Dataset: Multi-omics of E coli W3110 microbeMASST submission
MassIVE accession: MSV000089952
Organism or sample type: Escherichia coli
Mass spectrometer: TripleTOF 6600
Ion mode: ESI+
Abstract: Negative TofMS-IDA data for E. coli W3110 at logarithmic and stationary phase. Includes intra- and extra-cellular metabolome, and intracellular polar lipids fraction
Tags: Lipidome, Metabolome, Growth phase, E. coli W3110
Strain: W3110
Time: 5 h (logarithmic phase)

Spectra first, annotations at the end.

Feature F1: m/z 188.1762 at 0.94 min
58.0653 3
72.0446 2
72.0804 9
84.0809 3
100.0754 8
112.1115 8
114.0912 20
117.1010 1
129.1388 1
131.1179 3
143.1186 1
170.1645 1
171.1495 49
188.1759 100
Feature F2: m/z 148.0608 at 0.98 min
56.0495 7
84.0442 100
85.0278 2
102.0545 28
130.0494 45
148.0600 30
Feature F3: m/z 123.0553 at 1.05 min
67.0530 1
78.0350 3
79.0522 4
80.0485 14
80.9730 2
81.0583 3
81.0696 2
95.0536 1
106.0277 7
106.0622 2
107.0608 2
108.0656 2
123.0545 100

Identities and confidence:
F1 (188.1762): C9H21N3O, seen as [M+H]+. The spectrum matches N8-Acetylspermidine, CC(O)=NCCCCNCCCN (MSI level 2).
Peak assignments: 58.0653 = C3H8N+ | 72.0446 = C3H6NO+ | 72.0804 = C4H10N+ | 84.0809 = C5H10N+ | 100.0754 = C5H10NO+ | 112.1115 = C7H14N+ | 114.0912 = C6H12NO+ | 129.1388 = C7H17N2+ | 131.1179 = C6H15N2O+ | 170.1645 = C9H20N3+ | 171.1495 = C9H19N2O+ | 188.1759 = C9H22N3O+ precursor
F2 (148.0608): Putatively glutamic acid (C5H9NO4, [M+H]+): NC(CCC(=O)O)C(=O)O Isomers are not excluded.
Peak assignments: 56.0495 = C3H6N+ | 84.0442 = C4H6NO+ | 85.0278 = C4H5O2+ | 102.0545 = C4H8NO2+ | 130.0494 = C5H8NO3+ | 148.0600 = C5H10NO4+ precursor
F3 (123.0553): Likely formula C6H6N2O ([M+H]+, ion C6H7N2O+). Confidence 0.95.
Structure candidates for C6H6N2O [M+H]+, most likely first: Nicotinamide, NC(=O)c1cccnc1: 0.39 | none of these: 0.61
Peak assignments: 67.0530 = C5H7+ | 80.0485 = C5H6N+ | 106.0277 = C6H4NO+ | 123.0545 = C6H7N2O+ precursor
